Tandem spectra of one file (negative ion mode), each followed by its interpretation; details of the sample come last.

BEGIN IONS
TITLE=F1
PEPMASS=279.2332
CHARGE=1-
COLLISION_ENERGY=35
261.256 6
261.222 100 C18H29O- loss of H2O
255.231 9
246.208 7
243.855 6
193.820 8
158.105 6
158.101 6
142.908 9
118.900 6
111.855 6
111.846 6
104.944 8
101.131 7
97.022 7
97.012 7
89.968 9
75.010 6
END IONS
Composition C18H31O2-; not identified further. Retention time: 5944 s.

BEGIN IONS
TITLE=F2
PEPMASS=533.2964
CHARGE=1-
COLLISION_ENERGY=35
526.177 3
507.820 5
491.680 3
491.346 3
487.292 100 C25H43O9- loss of CH2O2
441.922 3
425.032 6
394.672 5
381.063 7
334.875 8
332.058 3
331.919 3
318.037 3
317.934 3
315.742 6
295.106 3
251.202 9 C16H27O2-
181.050 3
END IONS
Composition C26H45O11-; not identified further. Retention time: 4761 s.

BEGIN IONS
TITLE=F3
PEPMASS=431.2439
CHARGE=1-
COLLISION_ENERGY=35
413.232 2
286.210 2
285.207 17 C16H29O4-
267.197 1
163.040 2
146.033 7
145.029 100 C9H5O2-
END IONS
Ion C25H35O6-, likely [M-H]- of C25H36O6; structure open. Retention time: 4972 s.

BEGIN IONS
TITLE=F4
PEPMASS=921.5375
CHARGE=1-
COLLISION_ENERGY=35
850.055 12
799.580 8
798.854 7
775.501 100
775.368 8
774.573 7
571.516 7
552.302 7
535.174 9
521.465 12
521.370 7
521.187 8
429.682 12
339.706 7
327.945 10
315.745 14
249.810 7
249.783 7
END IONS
Not annotated. Retention time: 5874 s.

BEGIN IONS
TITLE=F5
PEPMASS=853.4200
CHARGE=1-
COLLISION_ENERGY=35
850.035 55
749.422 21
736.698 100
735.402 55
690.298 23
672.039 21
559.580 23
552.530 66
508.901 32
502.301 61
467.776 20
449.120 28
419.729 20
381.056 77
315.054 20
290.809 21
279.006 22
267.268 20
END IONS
Not annotated. Retention time: 4798 s.

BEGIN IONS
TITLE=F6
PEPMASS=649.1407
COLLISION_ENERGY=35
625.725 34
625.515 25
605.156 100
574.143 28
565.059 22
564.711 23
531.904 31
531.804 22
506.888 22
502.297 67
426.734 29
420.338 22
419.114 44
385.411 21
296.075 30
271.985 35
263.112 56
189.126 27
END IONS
Unassigned. Retention time: 5669 s.

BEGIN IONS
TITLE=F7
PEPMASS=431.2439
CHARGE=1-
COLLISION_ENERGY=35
425.008 1
413.235 1
286.210 1
285.207 10 C16H29O4-
163.040 2
146.033 6
145.029 100 C9H5O2-
END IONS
Ion C25H35O6-, likely [M-H]- of C25H36O6; structure open. Retention time: 5031 s.

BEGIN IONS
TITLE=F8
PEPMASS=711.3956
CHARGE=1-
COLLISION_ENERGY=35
690.131 4
666.076 4
665.393 100 C36H57O11- loss of CH2O2
664.491 4
564.779 5
543.382 5
543.077 4
542.591 5
542.071 5
507.901 4
480.418 4
480.298 5
434.502 4
433.206 7 C20H33O10-
281.248 13 C18H33O2-
279.233 20 C18H31O2-
276.265 7
268.903 5
END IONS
Composition C37H59O13-; not identified further. Retention time: 5563 s.

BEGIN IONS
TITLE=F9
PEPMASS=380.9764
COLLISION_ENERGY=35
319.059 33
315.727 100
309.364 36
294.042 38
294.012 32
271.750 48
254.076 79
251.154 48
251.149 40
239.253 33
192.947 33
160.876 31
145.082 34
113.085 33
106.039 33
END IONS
Unknown. Retention time: 5459 s.

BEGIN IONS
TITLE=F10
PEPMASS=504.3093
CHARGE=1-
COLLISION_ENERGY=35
280.237 8
279.233 100 C18H31O2-
242.080 1
224.070 3
END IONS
Ion C25H47NO7P-, likely [M-H]- of C25H48NO7P; structure open. Retention time: 4921 s.
Candidates for C25H48NO7P [M-H]-, with the chance of each: CCCCCC=CCC=CCCCCCCCC(=O)OCC(O)COP(=O)(O)OCCN(C)C (in silico) 0.13; CCCCCC=CCC=CCCCCCCCC(=O)OC(CO)COP(=O)(O)OCCN(C)C 0.13; other 0.74

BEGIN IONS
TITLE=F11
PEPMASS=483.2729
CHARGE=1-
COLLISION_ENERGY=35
455.757 1
452.261 1
423.707 1
416.351 1
416.209 1
334.868 4
331.835 1
255.256 1
255.233 100 C16H31O2-
255.045 1
227.165 1
227.033 9 C6H12O7P-
221.954 1
152.996 7 C3H6O5P-
END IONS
LPG 16:0, C22H45O9P, [M-H]-; lysophosphatidylglycerol by its class-specific fragments. The spectrum gives chain length, not branching or attachment site. Retention time: 4802 s.

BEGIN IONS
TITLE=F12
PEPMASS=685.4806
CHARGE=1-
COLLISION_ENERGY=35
642.993 2
553.554 4
549.451 3
510.079 2
423.251 9 C20H40O7P-
414.365 2
387.340 2
347.389 2
308.981 2
285.187 2
285.127 3
280.237 18
280.113 2
279.233 100 C18H31O2-
276.269 4
259.037 2
255.233 32 C16H31O2-
207.249 3
END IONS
CCCCCC=CCC=CCCCCCCCC(=O)OC(COC(=O)CCCCCCCCCCCCCCC)COP(=O)(O)OC or a close isomer (C38H71O8P, [M-H]-). Retention time: 5451 s.
Candidates for C38H71O8P [M-H]-, with the chance of each: CCCCCC=CCC=CCCCCCCCC(=O)OC(COC(=O)CCCCCCCCCCCCCCC)COP(=O)(O)OC 0.07; CCCCCCCC=CCCCCCCCC(=O)OCC(COP(=O)(O)OC)OC(=O)CCCCCCCC=CCCCCCCC 0.05; CCCCCCC=CCC=CCCCCCCCC(=O)OC(COC(=O)CCCCCCCCCCCCCC)COP(=O)(O)OC 0.04; CCCCCC=CCC=CCCCCCCCC(=O)OCC(COP(=O)(O)OC)OC(=O)CCCCCCCCCCCCCCC (in silico) 0.03; other 0.81

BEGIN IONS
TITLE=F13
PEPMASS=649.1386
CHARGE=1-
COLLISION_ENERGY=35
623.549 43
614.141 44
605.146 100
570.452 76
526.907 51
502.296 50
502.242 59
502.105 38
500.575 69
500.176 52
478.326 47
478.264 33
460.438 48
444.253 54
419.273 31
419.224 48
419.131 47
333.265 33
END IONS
No annotation. Retention time: 5274 s.

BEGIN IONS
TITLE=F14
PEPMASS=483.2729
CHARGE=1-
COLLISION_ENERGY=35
481.467 3
480.481 8
442.042 5
425.038 2
409.300 4
395.258 2
334.881 2
334.858 4
316.236 2
316.124 2
275.731 2
268.987 2
255.233 100 C16H31O2-
255.206 3
255.098 2
245.044 4 C6H14O8P-
227.033 13 C6H12O7P-
152.996 12 C3H6O5P-
END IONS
[M-H]- of LPG 16:0, C22H45O9P (rule-based lipid annotation). Branching and the place of the chain on the backbone are not determined. Retention time: 4754 s.

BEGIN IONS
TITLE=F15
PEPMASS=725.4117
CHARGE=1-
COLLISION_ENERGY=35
679.408 100 C37H59O11- loss of CH2O2
581.600 1
447.223 6 C21H35O10-
429.213 3
381.067 1
283.936 1
249.187 3
211.134 2
END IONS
Best ion formula, uncertain: C38H61O13-. Retention time: 5736 s.

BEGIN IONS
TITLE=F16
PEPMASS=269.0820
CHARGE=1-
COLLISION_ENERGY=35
269.082 70 C16H13O4- (precursor)
265.051 4
254.058 100 C15H10O4-•
253.052 4
251.166 5
241.087 8 C15H13O3- loss of CO
241.050 3
228.042 5
227.035 13 C13H7O4- loss of C3H6
225.092 3
225.056 63 C14H9O3- loss of C2H4O
223.076 23 C15H11O2- loss of CH2O2
214.027 78
210.069 5
201.056 11 C12H9O3- loss of C4H4O
201.019 42
183.045 7 C12H7O2- loss of C4H6O2
150.142 3
END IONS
Composition C16H13O4-; not identified further. Retention time: 5252 s.

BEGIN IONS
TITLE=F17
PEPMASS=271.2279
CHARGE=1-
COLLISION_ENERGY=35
253.217 3
253.181 1
227.129 1
225.222 100 C15H29O- loss of CH2O2
225.186 2
END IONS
Composition C16H31O3-; not identified further. Retention time: 6074 s.

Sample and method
Listed for the study as a whole: Petroselinum crispum, blank sample
Mass spectrometer: LTQ-FT (Thermo Fisher Scientific)
Run details: organism: Petroselinum crispum; tissue: shoot; cultivar: Paramount; treatment: greenhouse grown
Data set: LC-MS analysis of parsley
